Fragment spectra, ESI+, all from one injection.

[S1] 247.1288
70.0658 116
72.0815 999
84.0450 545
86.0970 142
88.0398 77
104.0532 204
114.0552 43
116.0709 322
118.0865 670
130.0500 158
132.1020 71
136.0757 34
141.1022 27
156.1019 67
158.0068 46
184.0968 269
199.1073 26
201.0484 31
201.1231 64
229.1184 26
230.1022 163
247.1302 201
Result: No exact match. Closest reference: gamma-Glutamylleucine, CC(C)CC(NC(=O)CCC(N)C(=O)O)C(=O)O ([M+H]+ 261.1445), shifted by -14.0157 (-CH2). (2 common, 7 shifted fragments) So [M+H]+ of C10H18N2O5. Most simply one CH2 fewer (demethylated form or lower homolog), position undetermined. Treat the relationship as a lead only. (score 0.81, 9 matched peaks). Elutes at 255 s.
Assigned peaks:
  72.0815 = C4H10N+
  84.0450 = C4H6NO+
  86.0970 = C5H12N+
  88.0398 = C3H6NO2+
  118.0865 = C5H12NO2+
  130.0500 = C5H8NO3+
  132.1020 = C6H14NO2+
  156.1019 = C8H14NO2+
  184.0968 = C9H14NO3+
  229.1184 = C10H17N2O4+
  230.1022 = C10H16NO5+
  247.1302 = C10H19N2O5+ (precursor)

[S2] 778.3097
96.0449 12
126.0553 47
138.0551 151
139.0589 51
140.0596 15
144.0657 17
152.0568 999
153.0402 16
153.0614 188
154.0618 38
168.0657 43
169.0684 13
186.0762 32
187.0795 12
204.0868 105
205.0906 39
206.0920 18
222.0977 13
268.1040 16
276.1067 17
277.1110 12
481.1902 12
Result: Unknown. Elutes at 257 s.

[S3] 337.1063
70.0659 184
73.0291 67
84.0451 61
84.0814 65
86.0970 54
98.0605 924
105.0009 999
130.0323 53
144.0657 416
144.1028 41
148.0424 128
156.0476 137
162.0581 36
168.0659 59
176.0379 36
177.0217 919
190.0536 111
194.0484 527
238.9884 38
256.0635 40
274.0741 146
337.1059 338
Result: C12H21N2O7S+; most likely C12H20N2O7S as [M+H]+. No structure assigned. Estimated probability 0.98. Elutes at 266 s.
Assigned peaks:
  70.0659 = C4H8N+
  73.0291 = C3H5O2+
  84.0451 = C4H6NO+
  84.0814 = C5H10N+
  86.0970 = C5H12N+
  98.0605 = C5H8NO+
  105.0009 = C3H5O2S+
  130.0323 = C5H8NOS+
  144.0657 = C6H10NO3+
  144.1028 = C7H14NO2+
  148.0424 = C5H10NO2S+
  156.0476 = C7H10NOS+
  168.0659 = C8H10NO3+
  177.0217 = C6H9O4S+
  190.0536 = C7H12NO3S+
  194.0484 = C6H12NO4S+
  256.0635 = C11H14NO4S+
  274.0741 = C11H16NO5S+
  337.1059 = C12H21N2O7S+ (precursor)
Chance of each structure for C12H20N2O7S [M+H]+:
  NC(CCCC(=O)NC(CSCCC(=O)O)C(=O)O)C(=O)O (in silico) (0.19)
  something else (0.81)

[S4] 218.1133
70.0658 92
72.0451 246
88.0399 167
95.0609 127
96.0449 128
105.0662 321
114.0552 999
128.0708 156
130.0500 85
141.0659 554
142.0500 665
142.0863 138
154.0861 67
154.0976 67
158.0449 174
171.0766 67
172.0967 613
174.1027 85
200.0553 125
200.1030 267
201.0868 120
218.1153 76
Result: C8H16N3O4+; most likely C8H15N3O4 as [M+H]+. No structure assigned. Estimated probability 0.97. Elutes at 276 s.
Assigned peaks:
  70.0658 = C4H8N+
  72.0451 = C3H6NO+
  88.0399 = C3H6NO2+
  95.0609 = C5H7N2+
  96.0449 = C5H6NO+
  105.0662 = C3H9N2O2+
  114.0552 = C5H8NO2+
  128.0708 = C6H10NO2+
  130.0500 = C5H8NO3+
  141.0659 = C6H9N2O2+
  142.0500 = C6H8NO3+
  142.0863 = C7H12NO2+
  154.0976 = C7H12N3O+
  158.0449 = C6H8NO4+
  171.0766 = C7H11N2O3+
  200.1030 = C8H14N3O3+
  201.0868 = C8H13N2O4+
  218.1153 = C8H16N3O4+ (precursor)

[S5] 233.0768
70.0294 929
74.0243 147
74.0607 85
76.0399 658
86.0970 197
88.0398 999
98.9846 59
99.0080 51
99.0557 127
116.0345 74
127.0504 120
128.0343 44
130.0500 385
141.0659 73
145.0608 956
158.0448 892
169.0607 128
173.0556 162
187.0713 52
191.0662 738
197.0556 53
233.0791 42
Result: C8H13N2O6+; most likely C8H12N2O6 as [M+H]+. No structure assigned. Class: Carboxylic acids and derivatives. Estimated probability 1.00. Elutes at 277 s.
Assigned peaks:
  70.0294 = C3H4NO+
  74.0243 = C2H4NO2+
  74.0607 = C3H8NO+
  76.0399 = C2H6NO2+
  86.0970 = C5H12N+
  88.0398 = C3H6NO2+
  99.0080 = C4H3O3+
  99.0557 = C4H7N2O+
  116.0345 = C4H6NO3+
  127.0504 = C5H7N2O2+
  128.0343 = C5H6NO3+
  130.0500 = C5H8NO3+
  141.0659 = C6H9N2O2+
  145.0608 = C5H9N2O3+
  158.0448 = C6H8NO4+
  169.0607 = C7H9N2O3+
  173.0556 = C6H9N2O4+
  187.0713 = C7H11N2O4+
  191.0662 = C6H11N2O5+
  197.0556 = C8H9N2O4+
  233.0791 = C8H13N2O6+ (precursor)
Chance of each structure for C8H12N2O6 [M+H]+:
  3-acetamido-4-(carboxymethylamino)-4-oxobutanoic acid, CC(=O)NC(CC(=O)O)C(=O)NCC(=O)O (0.20)
  CC(=O)NC(CC(=O)NCC(=O)O)C(=O)O (in silico) (0.11)
  something else (0.69)

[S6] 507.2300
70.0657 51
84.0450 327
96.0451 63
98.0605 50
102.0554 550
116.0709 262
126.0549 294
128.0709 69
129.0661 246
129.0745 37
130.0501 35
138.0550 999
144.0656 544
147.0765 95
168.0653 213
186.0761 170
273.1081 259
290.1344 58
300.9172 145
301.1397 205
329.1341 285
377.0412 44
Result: C20H35N4O11+; most likely C20H34N4O11 as [M+H]+. No structure assigned. Estimated probability 0.95. Elutes at 287 s.
Assigned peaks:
  70.0657 = C4H8N+
  84.0450 = C4H6NO+
  96.0451 = C5H6NO+
  98.0605 = C5H8NO+
  102.0554 = C4H8NO2+
  116.0709 = C5H10NO2+
  126.0549 = C6H8NO2+
  128.0709 = C6H10NO2+
  129.0661 = C5H9N2O2+
  138.0550 = C7H8NO2+
  144.0656 = C6H10NO3+
  147.0765 = C5H11N2O3+
  168.0653 = C8H10NO3+
  186.0761 = C8H12NO4+
  273.1081 = C11H17N2O6+
  290.1344 = C11H20N3O6+
  301.1397 = C13H21N2O6+
  329.1341 = C14H21N2O7+

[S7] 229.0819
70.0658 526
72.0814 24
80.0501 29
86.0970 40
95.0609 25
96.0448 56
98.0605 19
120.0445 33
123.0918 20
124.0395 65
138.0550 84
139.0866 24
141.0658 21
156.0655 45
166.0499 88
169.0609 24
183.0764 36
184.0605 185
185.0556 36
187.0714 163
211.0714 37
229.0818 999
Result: Ion formula C9H13N2O5+; adduct and structure open. Estimated probability 0.99. Elutes at 294 s.
Assigned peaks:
  70.0658 = C4H8N+
  72.0814 = C4H10N+
  80.0501 = C5H6N+
  95.0609 = C5H7N2+
  96.0448 = C5H6NO+
  120.0445 = C7H6NO+
  124.0395 = C6H6NO2+
  138.0550 = C7H8NO2+
  139.0866 = C7H11N2O+
  141.0658 = C6H9N2O2+
  156.0655 = C7H10NO3+
  166.0499 = C8H8NO3+
  169.0609 = C7H9N2O3+
  183.0764 = C8H11N2O3+
  184.0605 = C8H10NO4+
  185.0556 = C7H9N2O4+
  187.0714 = C7H11N2O4+
  211.0714 = C9H11N2O4+
  229.0818 = C9H13N2O5+ (precursor)

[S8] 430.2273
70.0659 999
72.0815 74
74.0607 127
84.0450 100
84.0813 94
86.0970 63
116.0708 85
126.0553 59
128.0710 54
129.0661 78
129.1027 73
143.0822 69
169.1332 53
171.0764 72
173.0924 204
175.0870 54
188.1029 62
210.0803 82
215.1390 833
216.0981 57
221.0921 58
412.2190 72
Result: C18H32N5O7+; most likely C18H31N5O7 as [M+H]+. No structure assigned. Estimated probability 0.95. Elutes at 300 s.
Assigned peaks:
  70.0659 = C4H8N+
  72.0815 = C4H10N+
  74.0607 = C3H8NO+
  84.0450 = C4H6NO+
  84.0813 = C5H10N+
  86.0970 = C5H12N+
  116.0708 = C5H10NO2+
  126.0553 = C6H8NO2+
  128.0710 = C6H10NO2+
  129.0661 = C5H9N2O2+
  129.1027 = C6H13N2O+
  143.0822 = C6H11N2O2+
  169.1332 = C9H17N2O+
  171.0764 = C7H11N2O3+
  173.0924 = C7H13N2O3+
  175.0870 = C10H11N2O+
  188.1029 = C7H14N3O3+
  215.1390 = C10H19N2O3+
  216.0981 = C8H14N3O4+
  221.0921 = C11H13N2O3+
  412.2190 = C18H30N5O6+
Chance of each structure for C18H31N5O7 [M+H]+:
  CC(C)C(NC(=O)C1CCCN1C(=O)C(CO)NC(=O)C(N)CCC(N)=O)C(=O)O (in silico) (0.13)
  something else (0.87)

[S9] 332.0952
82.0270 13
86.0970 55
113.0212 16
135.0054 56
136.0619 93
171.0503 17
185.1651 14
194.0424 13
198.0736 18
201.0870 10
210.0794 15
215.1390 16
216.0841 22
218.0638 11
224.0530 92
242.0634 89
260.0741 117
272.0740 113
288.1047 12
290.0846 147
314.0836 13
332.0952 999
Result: C11H19NNaO9+; most likely C11H19NO9 as [M+Na]+. No structure assigned. Estimated probability 0.98. Elutes at 304 s.
Assigned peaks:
  82.0270 = C2H5NNaO+
  86.0970 = C5H12N+
  113.0212 = C3H6NaO3+
  135.0054 = C5H4NaO3+
  171.0503 = C4H11O7+
  194.0424 = C7H9NNaO4+
  198.0736 = C7H13NNaO4+
  216.0841 = C7H15NNaO5+
  218.0638 = C6H13NNaO6+
  224.0530 = C8H11NNaO5+
  242.0634 = C8H13NNaO6+
  260.0741 = C8H15NNaO7+
  272.0740 = C9H15NNaO7+
  290.0846 = C9H17NNaO8+
  332.0952 = C11H19NNaO9+ (precursor)
Chance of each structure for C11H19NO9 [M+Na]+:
  CC(=O)NC(C(=O)O)C(OC(C)C(=O)O)C(O)C(O)CO (in silico) (0.05)
  CC(=O)NC(CO)C(OC(C)C(=O)O)C(O)C(O)C(=O)O (in silico) (0.04)
  CC(OC(CC(=O)NC(=O)CO)C(O)C(O)CO)C(=O)O (0.04)
  something else (0.87)

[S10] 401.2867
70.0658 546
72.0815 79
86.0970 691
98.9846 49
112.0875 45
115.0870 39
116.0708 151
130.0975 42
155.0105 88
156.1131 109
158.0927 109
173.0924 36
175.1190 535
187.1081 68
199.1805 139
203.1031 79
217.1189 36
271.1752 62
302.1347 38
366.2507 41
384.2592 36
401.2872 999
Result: [M+H]+ of C18H36N6O4: leucylisoleucylarginine, CCC(C)C(NC(=O)C(N)CC(C)C)C(=O)NC(CCCN=C(N)N)C(=O)O, or an isomer much like it. Estimated probability 0.93. Elutes at 307 s.
Assigned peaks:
  70.0658 = C4H8N+
  72.0815 = C4H10N+
  86.0970 = C5H12N+
  112.0875 = C5H10N3+
  115.0870 = C5H11N2O+
  116.0708 = C5H10NO2+
  130.0975 = C5H12N3O+
  156.1131 = C7H14N3O+
  158.0927 = C6H12N3O2+
  173.0924 = C7H13N2O3+
  175.1190 = C6H15N4O2+
  187.1081 = C8H15N2O3+
  199.1805 = C11H23N2O+
  203.1031 = C8H15N2O4+
  217.1189 = C9H17N2O4+
  366.2507 = C18H32N5O3+
  401.2872 = C18H37N6O4+ (precursor)
Chance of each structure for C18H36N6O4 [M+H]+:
  leucylleucylarginine, CC(C)CC(N)C(=O)NC(CC(C)C)C(=O)NC(CCCN=C(N)N)C(=O)O (0.13)
  leucylisoleucylarginine, CCC(C)C(NC(=O)C(N)CC(C)C)C(=O)NC(CCCN=C(N)N)C(=O)O (0.05)
  something else (0.82)

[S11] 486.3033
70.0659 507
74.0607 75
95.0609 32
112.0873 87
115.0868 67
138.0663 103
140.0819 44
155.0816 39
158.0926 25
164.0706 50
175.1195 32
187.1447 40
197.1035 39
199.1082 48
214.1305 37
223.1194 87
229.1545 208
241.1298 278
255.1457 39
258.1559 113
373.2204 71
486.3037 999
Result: C21H40N7O6+; most likely C21H39N7O6 as [M+H]+. No structure assigned. Class: Polypeptides. Estimated probability 0.99. Elutes at 321 s.
Assigned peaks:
  70.0659 = C4H8N+
  74.0607 = C3H8NO+
  95.0609 = C5H7N2+
  112.0873 = C5H10N3+
  115.0868 = C5H11N2O+
  138.0663 = C6H8N3O+
  140.0819 = C6H10N3O+
  155.0816 = C7H11N2O2+
  158.0926 = C6H12N3O2+
  164.0706 = C9H10NO2+
  175.1195 = C6H15N4O2+
  187.1447 = C9H19N2O2+
  197.1035 = C8H13N4O2+
  199.1082 = C9H15N2O3+
  214.1305 = C8H16N5O2+
  223.1194 = C10H15N4O2+
  229.1545 = C11H21N2O3+
  241.1298 = C10H17N4O3+
  255.1457 = C11H19N4O3+
  258.1559 = C10H20N5O3+
  373.2204 = C15H29N6O5+
  486.3037 = C21H40N7O6+ (precursor)

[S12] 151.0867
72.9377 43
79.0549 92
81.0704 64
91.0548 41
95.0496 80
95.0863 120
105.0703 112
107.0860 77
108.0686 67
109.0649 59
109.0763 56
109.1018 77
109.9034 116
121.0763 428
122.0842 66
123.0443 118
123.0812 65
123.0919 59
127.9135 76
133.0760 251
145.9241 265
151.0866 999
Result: Ion formula C8H11N2O+; adduct and structure open. Estimated probability 0.99. Elutes at 321 s.
Assigned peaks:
  79.0549 = C6H7+
  81.0704 = C6H9+
  91.0548 = C7H7+
  95.0496 = C6H7O+
  95.0863 = C7H11+
  108.0686 = C6H8N2+•
  109.0649 = C7H9O+
  109.0763 = C6H9N2+
  121.0763 = C7H9N2+
  122.0842 = C7H10N2+•
  123.0919 = C7H11N2+
  133.0760 = C8H9N2+
  151.0866 = C8H11N2O+ (precursor)

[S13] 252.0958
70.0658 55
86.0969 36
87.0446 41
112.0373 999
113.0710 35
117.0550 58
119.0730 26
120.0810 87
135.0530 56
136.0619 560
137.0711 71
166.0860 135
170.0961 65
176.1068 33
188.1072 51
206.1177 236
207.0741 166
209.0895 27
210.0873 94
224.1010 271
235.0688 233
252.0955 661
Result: Ion formula C9H15N3NaO4+; adduct and structure open. This ion alone may not settle the call. Estimated probability 0.93. Elutes at 326 s.
Assigned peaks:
  70.0658 = C4H8N+
  87.0446 = C4H7O2+
  112.0373 = C3H7NNaO2+
  117.0550 = C5H9O3+
  120.0810 = C8H10N+
  135.0530 = C5H8N2NaO+
  137.0711 = C7H9N2O+
  166.0860 = C9H12NO2+
  207.0741 = C8H12N2NaO3+
  210.0873 = C9H12N3O3+
  224.1010 = C8H15N3NaO3+
  235.0688 = C9H12N2NaO4+
  252.0955 = C9H15N3NaO4+ (precursor)

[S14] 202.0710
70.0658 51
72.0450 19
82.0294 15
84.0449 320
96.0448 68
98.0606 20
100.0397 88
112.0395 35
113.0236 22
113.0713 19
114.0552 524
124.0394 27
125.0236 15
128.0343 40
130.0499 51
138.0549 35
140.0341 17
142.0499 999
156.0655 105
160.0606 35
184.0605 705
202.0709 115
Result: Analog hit: N-acetyl-dl-glutamic acid | CC(=O)NC(CCC(=O)O)C(=O)O | [M+H]+ | delta +12.0000 | +C. (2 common, 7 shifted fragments) So [M+H]+ of C8H11NO5. The formula is firmer than the structure. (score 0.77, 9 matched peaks). Elutes at 328 s.
Assigned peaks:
  70.0658 = C4H8N+
  84.0449 = C4H6NO+
  96.0448 = C5H6NO+
  98.0606 = C5H8NO+
  100.0397 = C4H6NO2+
  114.0552 = C5H8NO2+
  128.0343 = C5H6NO3+
  130.0499 = C5H8NO3+
  138.0549 = C7H8NO2+
  142.0499 = C6H8NO3+
  156.0655 = C7H10NO3+
  160.0606 = C6H10NO4+
  184.0605 = C8H10NO4+
  202.0709 = C8H12NO5+ (precursor)

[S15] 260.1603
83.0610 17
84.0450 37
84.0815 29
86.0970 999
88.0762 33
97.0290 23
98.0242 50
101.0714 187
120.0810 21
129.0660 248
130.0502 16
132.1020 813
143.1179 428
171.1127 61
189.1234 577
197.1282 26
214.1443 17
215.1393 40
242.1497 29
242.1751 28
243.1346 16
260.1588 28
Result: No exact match. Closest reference: Gly-Ile, CCC(C)C(NC(=O)CN)C(=O)O ([M+H]+ 189.1234), shifted by +71.0371 (+C3H5NO). 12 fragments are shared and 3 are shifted. That gives C11H21N3O4 ([M+H]+). The link is tentative. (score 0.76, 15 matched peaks). Elutes at 337 s.
Assigned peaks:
  84.0450 = C4H6NO+
  84.0815 = C5H10N+
  86.0970 = C5H12N+
  120.0810 = C8H10N+
  130.0502 = C5H8NO3+
  132.1020 = C6H14NO2+
  143.1179 = C7H15N2O+
  171.1127 = C8H15N2O2+
  189.1234 = C8H17N2O3+
  197.1282 = C10H17N2O2+
  215.1393 = C10H19N2O3+
  242.1497 = C11H20N3O3+
  243.1346 = C11H19N2O4+
  260.1588 = C11H22N3O4+ (precursor)

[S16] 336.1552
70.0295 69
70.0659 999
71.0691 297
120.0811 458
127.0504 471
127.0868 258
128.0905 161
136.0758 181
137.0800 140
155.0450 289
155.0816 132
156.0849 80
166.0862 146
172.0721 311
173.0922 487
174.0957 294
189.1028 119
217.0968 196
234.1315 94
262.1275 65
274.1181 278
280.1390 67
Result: C16H22N3O5+; most likely C16H21N3O5 as [M+H]+. No structure assigned. Estimated probability 0.98. Elutes at 341 s.
Assigned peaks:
  70.0295 = C3H4NO+
  70.0659 = C4H8N+
  120.0811 = C8H10N+
  127.0504 = C5H7N2O2+
  127.0868 = C6H11N2O+
  136.0758 = C8H10NO+
  155.0450 = C6H7N2O3+
  155.0816 = C7H11N2O2+
  166.0862 = C9H12NO2+
  172.0721 = C6H10N3O3+
  173.0922 = C7H13N2O3+
  189.1028 = C11H13N2O+
  217.0968 = C12H13N2O2+

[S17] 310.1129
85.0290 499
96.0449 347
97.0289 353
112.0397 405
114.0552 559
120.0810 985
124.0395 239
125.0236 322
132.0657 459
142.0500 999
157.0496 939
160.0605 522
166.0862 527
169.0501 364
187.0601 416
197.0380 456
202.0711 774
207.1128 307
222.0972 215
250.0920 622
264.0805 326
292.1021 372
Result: C11H20NO9+; most likely C11H19NO9 as [M+H]+. No structure assigned. Estimated probability 0.93. Elutes at 348 s.
Assigned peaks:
  85.0290 = C4H5O2+
  96.0449 = C5H6NO+
  97.0289 = C5H5O2+
  112.0397 = C5H6NO2+
  114.0552 = C5H8NO2+
  120.0810 = C8H10N+
  124.0395 = C6H6NO2+
  125.0236 = C6H5O3+
  132.0657 = C5H10NO3+
  142.0500 = C6H8NO3+
  157.0496 = C7H9O4+
  160.0605 = C6H10NO4+
  166.0862 = C9H12NO2+
  169.0501 = C8H9O4+
  187.0601 = C8H11O5+
  202.0711 = C8H12NO5+
  222.0972 = C8H16NO6+
  250.0920 = C9H16NO7+

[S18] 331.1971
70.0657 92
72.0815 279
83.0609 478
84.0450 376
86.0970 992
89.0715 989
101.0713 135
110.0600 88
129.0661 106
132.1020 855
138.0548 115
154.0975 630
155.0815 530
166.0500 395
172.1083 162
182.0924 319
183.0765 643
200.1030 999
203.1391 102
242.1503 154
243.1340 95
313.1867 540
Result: C14H27N4O5+; most likely C14H26N4O5 as [M+H]+. No structure assigned. Class: Polypeptides. Estimated probability 0.98. Elutes at 349 s.
Assigned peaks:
  70.0657 = C4H8N+
  72.0815 = C4H10N+
  83.0609 = C4H7N2+
  84.0450 = C4H6NO+
  86.0970 = C5H12N+
  89.0715 = C3H9N2O+
  101.0713 = C4H9N2O+
  110.0600 = C6H8NO+
  129.0661 = C5H9N2O2+
  132.1020 = C6H14NO2+
  138.0548 = C7H8NO2+
  154.0975 = C7H12N3O+
  155.0815 = C7H11N2O2+
  166.0500 = C8H8NO3+
  172.1083 = C7H14N3O2+
  182.0924 = C8H12N3O2+
  183.0765 = C8H11N2O3+
  200.1030 = C8H14N3O3+
  203.1391 = C9H19N2O3+
  242.1503 = C11H20N3O3+
  243.1340 = C11H19N2O4+
  313.1867 = C14H25N4O4+

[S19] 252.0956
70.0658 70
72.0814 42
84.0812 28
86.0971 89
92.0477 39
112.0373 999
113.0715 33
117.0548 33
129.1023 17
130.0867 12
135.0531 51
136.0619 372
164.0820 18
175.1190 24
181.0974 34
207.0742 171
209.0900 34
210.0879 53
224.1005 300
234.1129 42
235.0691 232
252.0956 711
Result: Ion formula C9H15N3NaO4+; adduct and structure open. Class: Carboxylic acids and derivatives. This ion alone may not settle the call. Estimated probability 0.97. Elutes at 350 s.
Assigned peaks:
  70.0658 = C4H8N+
  72.0814 = C4H10N+
  86.0971 = C5H12N+
  112.0373 = C3H7NNaO2+
  135.0531 = C5H8N2NaO+
  207.0742 = C8H12N2NaO3+
  210.0879 = C9H12N3O3+
  224.1005 = C8H15N3NaO3+
  235.0691 = C9H12N2NaO4+
  252.0956 = C9H15N3NaO4+ (precursor)

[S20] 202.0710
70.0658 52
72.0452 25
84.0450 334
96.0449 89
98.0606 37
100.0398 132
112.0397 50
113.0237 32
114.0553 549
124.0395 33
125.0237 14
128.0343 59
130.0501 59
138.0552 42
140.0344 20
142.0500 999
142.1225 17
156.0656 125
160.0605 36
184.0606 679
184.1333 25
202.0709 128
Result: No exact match. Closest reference: N-acetyl-dl-glutamic acid, CC(=O)NC(CCC(=O)O)C(=O)O ([M+H]+ 190.0710), shifted by +12.0000 (+C). 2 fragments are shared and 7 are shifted. Likely C8H11NO5, observed as [M+H]+. Treat the relationship as a lead only. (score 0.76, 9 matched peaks). Elutes at 352 s.
Assigned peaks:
  70.0658 = C4H8N+
  84.0450 = C4H6NO+
  96.0449 = C5H6NO+
  98.0606 = C5H8NO+
  100.0398 = C4H6NO2+
  114.0553 = C5H8NO2+
  128.0343 = C5H6NO3+
  130.0501 = C5H8NO3+
  138.0552 = C7H8NO2+
  142.0500 = C6H8NO3+
  156.0656 = C7H10NO3+
  160.0605 = C6H10NO4+
  184.0606 = C8H10NO4+
  202.0709 = C8H12NO5+ (precursor)

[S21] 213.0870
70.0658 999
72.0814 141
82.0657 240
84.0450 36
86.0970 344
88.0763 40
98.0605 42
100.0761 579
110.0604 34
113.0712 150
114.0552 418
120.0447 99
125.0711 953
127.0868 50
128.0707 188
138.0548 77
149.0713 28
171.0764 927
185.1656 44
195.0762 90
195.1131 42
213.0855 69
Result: C9H13N2O4+; most likely C9H12N2O4 as [M+H]+. No structure assigned. Estimated probability 0.75. Elutes at 358 s.
Assigned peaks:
  70.0658 = C4H8N+
  72.0814 = C4H10N+
  82.0657 = C5H8N+
  88.0763 = C4H10NO+
  98.0605 = C5H8NO+
  100.0761 = C5H10NO+
  113.0712 = C5H9N2O+
  114.0552 = C5H8NO2+
  120.0447 = C7H6NO+
  125.0711 = C6H9N2O+
  127.0868 = C6H11N2O+
  128.0707 = C6H10NO2+
  138.0548 = C7H8NO2+
  171.0764 = C7H11N2O3+
  195.0762 = C9H11N2O3+
  213.0855 = C9H13N2O4+ (precursor)

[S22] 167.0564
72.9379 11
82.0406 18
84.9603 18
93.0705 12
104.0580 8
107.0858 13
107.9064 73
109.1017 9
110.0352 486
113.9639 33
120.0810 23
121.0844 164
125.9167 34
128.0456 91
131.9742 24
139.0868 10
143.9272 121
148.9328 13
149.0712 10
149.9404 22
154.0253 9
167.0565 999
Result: C6H7N4O2+; most likely C6H6N4O2 as [M+H]+. No structure assigned. Estimated probability 0.95. Elutes at 359 s.
Assigned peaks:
  110.0352 = C4H4N3O+
  128.0456 = C4H6N3O2+
  167.0565 = C6H7N4O2+ (precursor)
Chance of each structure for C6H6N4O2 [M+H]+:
  1-Methylxanthine, Cn1c(=O)[nH]c2nc[nH]c2c1=O (0.48)
  3-imino-5-methylpyrrolo[3,4-c]pyrazole-4,6-diol, Cn1c(O)c2c(c1O)C(=N)N=N2 (0.07)
  something else (0.45)

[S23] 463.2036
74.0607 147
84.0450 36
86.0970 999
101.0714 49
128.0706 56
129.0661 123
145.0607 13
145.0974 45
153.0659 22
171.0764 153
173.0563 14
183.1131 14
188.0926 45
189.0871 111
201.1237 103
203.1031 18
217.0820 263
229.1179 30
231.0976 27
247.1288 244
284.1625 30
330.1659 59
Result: C18H31N4O10+; most likely C18H30N4O10 as [M+H]+. No structure assigned. Class: Polypeptides. Estimated probability 0.90. Elutes at 359 s.
Assigned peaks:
  74.0607 = C3H8NO+
  86.0970 = C5H12N+
  101.0714 = C4H9N2O+
  128.0706 = C6H10NO2+
  129.0661 = C5H9N2O2+
  145.0974 = C6H13N2O2+
  171.0764 = C7H11N2O3+
  188.0926 = C8H14NO4+
  189.0871 = C7H13N2O4+
  201.1237 = C9H17N2O3+
  217.0820 = C8H13N2O5+
  247.1288 = C10H19N2O5+
  330.1659 = C14H24N3O6+
Chance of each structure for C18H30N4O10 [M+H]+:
  Asp-Leu-Thr-Asp, CC(C)CC(NC(=O)C(N)CC(=O)O)C(=O)NC(C(=O)NC(CC(=O)O)C(=O)O)C(C)O (0.12)
  CC(C)CC(N)C(=O)NC(CC(=O)O)C(=O)NC(C(=O)NC(CC(=O)O)C(=O)O)C(C)O (in silico) (0.09)
  something else (0.79)

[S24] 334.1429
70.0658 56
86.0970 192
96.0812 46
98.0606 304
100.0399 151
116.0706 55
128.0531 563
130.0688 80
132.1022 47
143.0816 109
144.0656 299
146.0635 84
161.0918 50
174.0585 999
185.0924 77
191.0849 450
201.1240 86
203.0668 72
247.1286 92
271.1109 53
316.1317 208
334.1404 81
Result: C13H24N3O5S+; most likely C13H23N3O5S as [M+H]+. No structure assigned. Class: Carboxylic acids and derivatives. Estimated probability 0.96. Elutes at 369 s.
Assigned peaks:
  70.0658 = C4H8N+
  86.0970 = C5H12N+
  96.0812 = C6H10N+
  98.0606 = C5H8NO+
  100.0399 = C4H6NO2+
  116.0706 = C5H10NO2+
  128.0531 = C6H10NS+
  130.0688 = C6H12NS+
  132.1022 = C6H14NO2+
  143.0816 = C6H11N2O2+
  144.0656 = C6H10NO3+
  146.0635 = C6H12NOS+
  161.0918 = C6H13N2O3+
  174.0585 = C7H12NO2S+
  185.0924 = C8H13N2O3+
  191.0849 = C7H15N2O2S+
  201.1240 = C9H17N2O3+
  203.0668 = C7H11N2O5+
  247.1286 = C10H19N2O5+
  271.1109 = C12H19N2O3S+
  334.1404 = C13H24N3O5S+ (precursor)
Chance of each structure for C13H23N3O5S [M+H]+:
  CC1(C)SC(CNC(=O)CCCC(N)C(=O)O)NC1C(=O)O (in silico) (0.18)
  something else (0.82)

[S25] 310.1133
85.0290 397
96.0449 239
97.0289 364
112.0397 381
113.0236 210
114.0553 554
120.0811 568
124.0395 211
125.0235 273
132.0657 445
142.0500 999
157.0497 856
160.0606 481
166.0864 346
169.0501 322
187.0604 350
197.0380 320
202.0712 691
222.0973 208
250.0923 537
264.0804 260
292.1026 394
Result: C11H20NO9+; most likely C11H19NO9 as [M+H]+. No structure assigned. Estimated probability 0.93. Elutes at 372 s.
Assigned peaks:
  85.0290 = C4H5O2+
  96.0449 = C5H6NO+
  97.0289 = C5H5O2+
  112.0397 = C5H6NO2+
  113.0236 = C5H5O3+
  114.0553 = C5H8NO2+
  120.0811 = C8H10N+
  124.0395 = C6H6NO2+
  125.0235 = C6H5O3+
  132.0657 = C5H10NO3+
  142.0500 = C6H8NO3+
  157.0497 = C7H9O4+
  160.0606 = C6H10NO4+
  166.0864 = C9H12NO2+
  169.0501 = C8H9O4+
  187.0604 = C8H11O5+
  202.0712 = C8H12NO5+
  222.0973 = C8H16NO6+
  250.0923 = C9H16NO7+
  292.1026 = C11H18NO8+

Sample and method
Sample origin: Streptomyces clavuligerus
Mass spectrometer: Q Exactive
This injection: extract: methanol; genotype: nocE overexpression
Data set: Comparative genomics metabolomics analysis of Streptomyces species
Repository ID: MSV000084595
